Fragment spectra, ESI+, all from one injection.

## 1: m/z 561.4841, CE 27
95.0850; 100.00% (C7H11+) / 81.0695; 75.59% (C6H9+) / 279.2299; 64.06% (C18H31O2+) / 109.1006; 51.51% (C8H13+) / 123.1161; 38.72% (C9H15+) / 137.1316; 28.20% (C10H17+) / 121.1004; 24.60% (C9H13+) / 561.4835; 24.18% (precursor) / 135.1160; 24.06% (C10H15+) / 173.1313; 22.36% (C13H17+) / 149.1315; 16.98% (C11H17+) / 97.1007; 15.52% (C7H13+) / 261.2195; 14.50% (C18H29O+) / 83.0851; 14.44% (C6H11+) / 209.1521; 13.13% (C13H21O2+) / 107.0849; 12.72% (C8H11+) / 159.1156; 12.27% (C12H15+) / 151.1472; 12.11% (C11H19+)
-> Composition C36H65O4+; not identified further. Likely class: Fatty Acyls. It comes off at 10.4 min.

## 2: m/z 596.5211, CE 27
279.2299; 100.00% (C18H31O2+) / 95.0851; 17.31% (C7H11+) / 261.2195; 17.26% (C18H29O+) / 561.4841; 16.50% (C36H65O4+ loss of H2O + NH3) / 109.1006; 12.41% (C8H13+) / 81.0695; 11.88% (C6H9+) / 123.1161; 9.01% (C9H15+) / 137.1317; 8.97% (C10H17+) / 297.2404; 8.20% (C18H33O3+) / 243.2091; 7.38% (C18H27+) / 135.1161; 6.36% (C10H15+) / 97.1007; 6.22% (C7H13+) / 189.1109; 5.77% (C9H17O4+) / 125.0954; 5.69% (C8H13O+) / 121.1005; 4.96% (C9H13+) / 155.1056; 4.80% (C9H15O2+) / 209.1521; 4.75% (C13H21O2+) / 149.1315; 4.57% (C11H17+)
-> Likely formula C36H66O5 ([M+NH4]+, ion C36H70NO5+). Likely class: Fatty Acyls. It comes off at 10.4 min.
Structure candidates for C36H66O5 [M+NH4]+, most likely first: CCCCCCC(O)CC=CCCCCCCCC(=O)OC(CC=CCCCCCCCC(=O)O)CCCCCC: 0.08 | CCCCCCC(O)CC=CCCCCCCCC(=O)OC(=O)CCCCCCCC=CCC(O)CCCCCC: 0.03 | not listed: 0.89

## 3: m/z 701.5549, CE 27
184.0722; 100.00% (C5H15NO4P+) / 86.0960; 2.48%
-> Likely formula C39H77N2O6P ([M+H]+, ion C39H78N2O6P+). Likely class: Sphingolipids. It comes off at 10.4 min.

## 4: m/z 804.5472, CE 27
621.4814; 100.00% / 146.9809; 52.98% (C2H5NaO4P+) / 745.4733; 25.85% (C41H71NaO8P+ loss of C3H9N) / 599.4996; 20.50% / 804.5464; 14.88% (precursor) / 86.0960; 13.88% (C5H12N+) / 465.2348; 4.99% / 184.0721; 4.58%
-> Likely formula C44H80NO8P ([M+Na]+, ion C44H80NNaO8P+). It comes off at 10.4 min.

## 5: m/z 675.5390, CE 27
184.0721; 100.00% (C5H15NO4P+) / 86.0960; 2.56%
-> Likely formula C37H75N2O6P ([M+H]+, ion C37H76N2O6P+). It comes off at 10.4 min.

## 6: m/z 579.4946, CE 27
279.2299; 100.00% (C18H31O2+) / 95.0850; 35.77% (C7H11+) / 81.0695; 24.41% (C6H9+) / 261.2195; 21.91% (C18H29O+) / 109.1006; 21.74% (C8H13+) / 137.1316; 15.28% (C10H17+) / 123.1161; 14.09% (C9H15+) / 135.1160; 12.18% (C10H15+) / 243.2091; 9.43% (C18H27+) / 121.1004; 9.41% (C9H13+) / 97.1006; 8.63% (C7H13+) / 561.4836; 8.29% (C36H65O4+ loss of H2O) / 125.0954; 7.39% (C8H13O+) / 209.1521; 7.28% (C13H21O2+) / 149.1317; 7.16% (C11H17+) / 173.1314; 7.04% (C13H17+) / 133.1003; 6.79% (C10H13+) / 161.1315; 6.59% (C12H17+)
-> Likely formula C36H66O5 ([M+H]+, ion C36H67O5+). Likely class: Fatty Acyls. It comes off at 10.4 min.
Structure candidates for C36H66O5 [M+H]+, most likely first: CCCCCCC(O)CC=CCCCCCCCC(=O)OC(CC=CCCCCCCCC(=O)O)CCCCCC: 0.14 | CCCCCCC(CCCCCCCCCCC(=O)O)OC(=O)CCCCCCCC=CCC1OC1CCCCC (in silico): 0.07 | CCCCCC=CCC(CCCCCCCCC(=O)O)OC(CC=CCCCCC)CCCCCCCCC(=O)O: 0.05 | CCCCCC=CCCC(CCCCCCCC(=O)O)OC(CCC=CCCCCC)CCCCCCCC(=O)O: 0.03 | not listed: 0.71

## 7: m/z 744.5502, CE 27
184.0721; 100.00% (C5H15NO4P+) / 603.5124; 7.39% / 601.5061; 3.25% / 86.0960; 2.41%
-> Composition C41H79NO8P+; not identified further. Likely class: Glycerophospholipids. It comes off at 10.5 min.

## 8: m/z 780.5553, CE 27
184.0721; 100.00% (C5H15NO4P+) / 86.0960; 3.22%
-> Likely formula C44H78NO8P ([M+H]+, ion C44H79NO8P+). Likely class: Glycerophospholipids. It comes off at 10.5 min.

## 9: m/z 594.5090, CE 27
277.2143; 100.00% (C18H29O2+) / 161.1315; 36.38% (C12H17+) / 95.0851; 27.93% (C7H11+) / 151.1107; 25.98% (C10H15O+) / 279.2299; 25.95% (C18H31O2+) / 99.0799; 24.54% (C6H11O+) / 179.1419; 23.47% (C12H19O+) / 295.2247; 20.12% (C18H31O3+) / 133.1004; 19.37% (C10H13+) / 81.0695; 19.15% (C6H9+) / 135.1161; 18.33% (C10H15+) / 189.1109; 18.18% (C9H17O4+) / 125.0953; 14.90% (C8H13O+) / 163.1107; 14.82% (C11H15O+) / 259.2038; 14.58% (C18H27O+) / 149.1315; 13.90% (C11H17+) / 195.1367; 13.04% (C12H19O2+) / 121.1004; 11.85% (C9H13+)
-> Likely formula C36H64O5 ([M+NH4]+, ion C36H68NO5+). It comes off at 10.5 min.

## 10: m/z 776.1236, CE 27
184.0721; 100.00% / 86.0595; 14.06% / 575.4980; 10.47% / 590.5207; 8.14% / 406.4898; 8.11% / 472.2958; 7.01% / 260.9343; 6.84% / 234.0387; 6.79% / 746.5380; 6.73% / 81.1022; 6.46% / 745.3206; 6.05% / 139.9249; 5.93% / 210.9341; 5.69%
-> No confident match or formula. It comes off at 10.5 min.

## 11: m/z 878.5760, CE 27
601.5151; 100.00% (C39H69O4+) / 81.0693; 3.54% / 109.1003; 3.29% / 95.0847; 3.13% / 135.1157; 2.47% / 121.1003; 2.30% / 123.1160; 2.22% / 341.3026; 2.09%
-> phosphatidylinositol; PI 36:3; C45H81O13P; [M+NH4]+. It comes off at 10.5 min.

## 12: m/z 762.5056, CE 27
621.4812; 100.00% (C39H66NaO4+ loss of C2H8NO4P) / 164.0072; 76.12% (C2H8NNaO4P+) / 599.4993; 38.38% / 120.9654; 36.06% / 719.4575; 20.18% (C39H69NaO8P+ loss of C2H5N) / 762.4990; 13.20% (precursor) / 439.2186; 5.06% / 639.4916; 3.55% / 145.9969; 3.29%
-> Likely formula C41H74NO8P ([M+Na]+, ion C41H74NNaO8P+). Likely class: Glycerophospholipids. It comes off at 10.5 min.

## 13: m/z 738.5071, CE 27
597.4835; 100.00% (C39H65O4+ loss of C2H8NO4P) / 313.2719; 8.17% (C19H37O3+) / 95.0851; 7.24% (C7H11+) / 121.1004; 5.22% (C9H13+) / 81.0695; 4.62% (C6H9+) / 109.1004; 4.58% (C8H13+) / 164.0074; 4.19% / 93.0695; 4.06% (C7H9+) / 135.1160; 3.26% / 133.1003; 3.10% / 263.2353; 2.93% / 131.0847; 2.30% / 119.0848; 2.29% / 120.9653; 2.28% / 261.2189; 2.24% / 337.2720; 2.12% / 161.1316; 2.11% / 175.1469; 2.11%
-> phosphatidylethanolamine; PE 36:5; C41H72NO8P; [M+H]+. It comes off at 10.5 min.

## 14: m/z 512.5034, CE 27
512.5002; 100.00% (precursor) / 256.2617; 26.83% (C16H34NO+) / 283.2611; 21.02% (C18H35O2+) / 228.2307; 4.06% (C14H30NO+) / 311.2918; 2.81% (C20H39O2+) / 284.2930; 1.69% (C18H38NO+) / 274.2725; 1.45% (C16H36NO2+) / 255.2308; 1.37% (C16H31O2+) / 133.0850; 1.11% / 89.0590; 0.99% / 177.1113; 0.59%
-> Composition C32H66NO3+; not identified further. It comes off at 10.5 min.

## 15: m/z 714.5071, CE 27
573.4843; 100.00% (C37H65O4+ loss of C2H8NO4P) / 95.0851; 5.22% (C7H11+) / 239.2354; 3.77% / 121.1005; 3.47% / 109.1007; 3.11% / 81.0695; 3.05% / 135.1161; 2.41% / 304.2616; 2.14% / 93.0695; 2.13%
-> PE 34:3, C39H72NO8P, [M+H]+; phosphatidylethanolamine by its class-specific fragments. It comes off at 10.5 min.

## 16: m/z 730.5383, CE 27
184.0722; 100.00% (C5H15NO4P+) / 86.0960; 2.62% / 601.5149; 2.55%
-> Composition C40H77NO8P+; not identified further. Likely class: Glycerophospholipids. It comes off at 10.5 min.

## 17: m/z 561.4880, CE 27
95.0851; 100.00% (C7H11+) / 81.0695; 76.90% (C6H9+) / 279.2299; 68.46% (C18H31O2+) / 109.1006; 55.13% (C8H13+) / 123.1161; 42.70% (C9H15+) / 137.1316; 33.67% (C10H17+) / 561.4841; 30.37% (precursor) / 121.1005; 29.64% (C9H13+) / 135.1159; 28.91% (C10H15+) / 173.1313; 26.61% (C13H17+) / 149.1316; 17.32% (C11H17+) / 107.0849; 16.49% (C8H11+) / 97.1006; 15.93% (C7H13+) / 83.0849; 13.94% (C6H11+) / 261.2194; 13.85% (C18H29O+) / 151.1470; 13.57% (C11H19+) / 265.2509; 12.92% (C18H33O+) / 147.1158; 12.71% (C11H15+)
-> Composition C36H65O4+; not identified further. Likely class: Fatty Acyls. It comes off at 10.5 min.

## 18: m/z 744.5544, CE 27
184.0721; 100.00% (C5H15NO4P+) / 86.0960; 2.89% / 603.5122; 2.66%
-> Composition C41H79NO8P+; not identified further. Likely class: Glycerophospholipids. It comes off at 10.5 min.

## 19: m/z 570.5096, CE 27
279.2299; 100.00% (C18H31O2+) / 95.0850; 17.93% (C7H11+) / 261.2195; 15.81% (C18H29O+) / 81.0695; 13.32% (C6H9+) / 243.2091; 10.87% (C18H27+) / 137.1317; 9.89% (C10H17+) / 195.1366; 9.47% (C12H19O2+) / 149.1315; 9.15% (C11H17+) / 123.1161; 8.57% (C9H15+) / 109.1007; 7.99% (C8H13+) / 147.1159; 7.49% (C11H15+) / 297.2404; 7.39% (C18H33O3+) / 113.0956; 6.07% (C7H13O+) / 135.1160; 5.51% (C10H15+) / 173.1313; 4.86% (C13H17+) / 177.1262; 4.58% (C12H17O+) / 209.1522; 4.34% (C13H21O2+) / 99.0798; 4.31% (C6H11O+)
-> Likely formula C34H64O5 ([M+NH4]+, ion C34H68NO5+). It comes off at 10.6 min.

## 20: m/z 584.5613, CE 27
584.5574; 100.00% (precursor) / 300.2875; 17.98% (C18H38NO2+) / 311.2922; 15.43% (C20H39O2+) / 328.3188; 7.08% (C20H42NO2+) / 283.2611; 5.81% (C18H35O2+) / 522.5214; 2.68% (C34H68NO2+ loss of C2H6O2) / 279.2297; 1.76% (C18H31O2+) / 133.0851; 1.47% / 89.0591; 0.83% / 356.3500; 0.71% / 255.2299; 0.70% / 256.2617; 0.56%
-> Best ion formula, uncertain: C36H74NO4+. It comes off at 10.6 min.

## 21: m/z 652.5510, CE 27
337.2712; 100.00% (C21H37O3+) / 617.5098; 20.86% (C39H69O5+ loss of H2O + NH3) / 355.2817; 18.54% (C21H39O4+) / 339.2870; 13.54% (C21H39O3+) / 263.2351; 12.40% (C18H31O+) / 95.0851; 10.96% (C7H11+) / 245.2245; 10.44% (C18H29+) / 109.1006; 9.35% (C8H13+) / 599.4994; 9.09% (C39H67O4+ loss of 2 H2O + NH3) / 81.0695; 8.39% (C6H9+) / 97.1007; 6.07% (C7H13+) / 121.1005; 5.98% (C9H13+) / 123.1161; 5.42% (C9H15+) / 213.1471; 4.92% (C12H21O3+) / 83.0851; 4.81% (C6H11+) / 229.1418; 4.45% (C12H21O4+) / 161.1315; 4.40% (C12H17+) / 135.1160; 4.32% (C10H15+)
-> Likely formula C39H70O6 ([M+NH4]+, ion C39H74NO6+). Likely class: Glycerolipids. It comes off at 10.6 min.

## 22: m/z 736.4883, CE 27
595.4656; 100.00% (C37H64NaO4+ loss of C2H8NO4P) / 164.0072; 75.49% (C2H8NNaO4P+) / 573.4840; 42.41% / 120.9654; 34.47% / 693.4424; 27.29% (C37H67NaO8P+ loss of C2H5N) / 736.4832; 15.04% (precursor) / 437.2025; 4.23% (C21H35NaO6P+) / 145.9969; 2.88% / 613.4758; 2.82% / 154.9063; 2.06% / 183.8134; 2.04%
-> Likely formula C39H72NO8P ([M+Na]+, ion C39H72NNaO8P+). Likely class: Glycerophospholipids. It comes off at 10.6 min.

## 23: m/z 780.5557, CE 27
184.0721; 100.00% (C5H15NO4P+) / 86.0960; 3.67%
-> Likely formula C44H78NO8P ([M+H]+, ion C44H79NO8P+). Likely class: Glycerophospholipids. It comes off at 10.6 min.

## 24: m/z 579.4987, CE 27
279.2299; 100.00% (C18H31O2+) / 95.0850; 24.26% (C7H11+) / 261.2193; 21.17% (C18H29O+) / 81.0695; 20.07% (C6H9+) / 109.1007; 15.23% (C8H13+) / 123.1161; 14.45% (C9H15+) / 149.1316; 13.94% (C11H17+) / 137.1317; 12.52% (C10H17+) / 113.0955; 10.44% (C7H13O+) / 243.2092; 9.99% (C18H27+) / 133.1005; 8.89% (C10H13+) / 121.1006; 8.60% (C9H13+) / 135.1161; 7.79% (C10H15+) / 97.1007; 7.00% (C7H13+) / 195.1365; 6.59% (C12H19O2+) / 125.0953; 6.32% (C8H13O+) / 161.1316; 5.57% (C12H17+) / 159.1158; 5.46% (C12H15+)
-> Composition C36H67O5+; not identified further. Likely class: Fatty Acyls. It comes off at 10.6 min.

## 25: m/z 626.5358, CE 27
313.2714; 100.00% (C19H37O3+) / 591.4943; 23.33% (C37H67O5+ loss of H2O + NH3) / 353.2658; 19.82% (C21H37O4+) / 279.2298; 17.69% (C18H31O2+) / 95.0850; 10.08% (C7H11+) / 261.2195; 9.90% (C18H29O+) / 99.0799; 7.55% (C6H11O+) / 81.0695; 7.20% (C6H9+) / 243.2090; 6.84% (C18H27+) / 109.1006; 6.77% (C8H13+) / 339.2870; 6.67% (C21H39O3+) / 147.1160; 6.57% (C11H15+) / 123.1160; 5.30% (C9H15+) / 335.2558; 5.27% (C21H35O3+) / 163.1471; 5.04% (C12H19+) / 165.1263; 5.04% (C11H17O+) / 97.1007; 3.70% / 239.2348; 3.66%
-> Best ion formula, uncertain: C37H72NO6+. It comes off at 10.6 min.

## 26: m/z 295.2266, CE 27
95.0851; 100.00% (C7H11+) / 81.0694; 89.60% (C6H9+) / 93.0694; 89.31% (C7H9+) / 277.2140; 73.73% (C18H29O2+ loss of H2O) / 133.1007; 63.09% (C10H13+ loss of C8H18O3) / 151.1111; 60.60% (C10H15O+ loss of C8H16O2) / 107.0851; 58.84% (C8H11+ loss of C10H20O3) / 135.1162; 51.90% (C10H15+ loss of C8H16O3) / 97.1009; 51.66% (C7H13+ loss of C11H18O3) / 121.1007; 46.34% (C9H13+ loss of C9H18O3) / 109.1009; 45.87% (C8H13+ loss of C10H18O3) / 161.1317; 43.90% (C12H17+ loss of C6H14O3) / 125.0958; 41.80% (C8H13O+ loss of C10H18O2) / 99.0801; 41.53% (C6H11O+ loss of C12H20O2) / 83.0852; 39.92% (C6H11+) / 119.0851; 38.13% (C9H11+ loss of C9H20O3) / 147.1161; 36.50% (C11H15+ loss of C7H16O3) / 91.0541; 34.86% (C7H7+)
-> Composition C18H31O3+; not identified further. It comes off at 10.6 min.

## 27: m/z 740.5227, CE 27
599.4999; 100.00% (C39H67O4+ loss of C2H8NO4P) / 95.0851; 6.12% (C7H11+) / 81.0695; 5.26% (C6H9+) / 263.2352; 5.20% (C18H31O+) / 109.1006; 3.81% / 121.1005; 3.29% / 123.1162; 2.92% / 135.1161; 2.62% / 337.2716; 2.44% / 306.2772; 2.40% / 93.0695; 2.07%
-> [M+H]+ of PE 36:4, C41H74NO8P (rule-based lipid annotation). It comes off at 10.6 min.

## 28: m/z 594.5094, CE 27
277.2142; 100.00% (C18H29O2+) / 189.1109; 46.51% (C9H17O4+) / 125.0953; 37.23% (C8H13O+) / 295.2246; 27.71% (C18H31O3+) / 161.1315; 25.34% (C12H17+) / 195.1367; 25.07% (C12H19O2+) / 97.1007; 23.66% (C7H13+) / 171.1005; 22.78% (C9H15O3+) / 95.0851; 22.53% (C7H11+) / 81.0695; 21.57% (C6H9+) / 279.2300; 20.35% (C18H31O2+) / 135.1160; 19.95% (C10H15+) / 149.1315; 17.60% (C11H17+) / 151.1108; 17.04% (C10H15O+) / 99.0799; 15.70% (C6H11O+) / 133.1004; 14.87% (C10H13+) / 179.1419; 14.53% (C12H19O+) / 139.1108; 14.42% (C9H15O+)
-> Likely formula C36H64O5 ([M+NH4]+, ion C36H68NO5+). It comes off at 10.6 min.

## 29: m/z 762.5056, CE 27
621.4815; 100.00% (C39H66NaO4+ loss of C2H8NO4P) / 164.0073; 70.75% (C2H8NNaO4P+) / 120.9654; 34.64% / 599.4993; 34.38% / 719.4577; 22.25% (C39H69NaO8P+ loss of C2H5N) / 762.4996; 14.06% (precursor) / 184.0723; 5.35% / 577.5154; 4.98% / 439.2187; 4.71% / 145.9970; 3.12% / 621.5298; 2.91% / 639.4922; 2.54% / 95.0850; 2.15% / 263.2350; 2.13%
-> Composition C41H74NNaO8P+; not identified further. Likely class: Glycerophospholipids. It comes off at 10.6 min.

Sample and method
Sample origin: Helicoverpa armigera
MS platform: Thermo Fusion Tribrid Orbitrap
Study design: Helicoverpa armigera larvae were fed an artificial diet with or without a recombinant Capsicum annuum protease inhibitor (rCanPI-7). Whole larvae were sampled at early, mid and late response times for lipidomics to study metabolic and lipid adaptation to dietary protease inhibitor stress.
Treatment: artificial diet (control)
Time: mid response (12-24 h)
Medium: artificial diet
Material: whole larvae
Method: positive mode
Project: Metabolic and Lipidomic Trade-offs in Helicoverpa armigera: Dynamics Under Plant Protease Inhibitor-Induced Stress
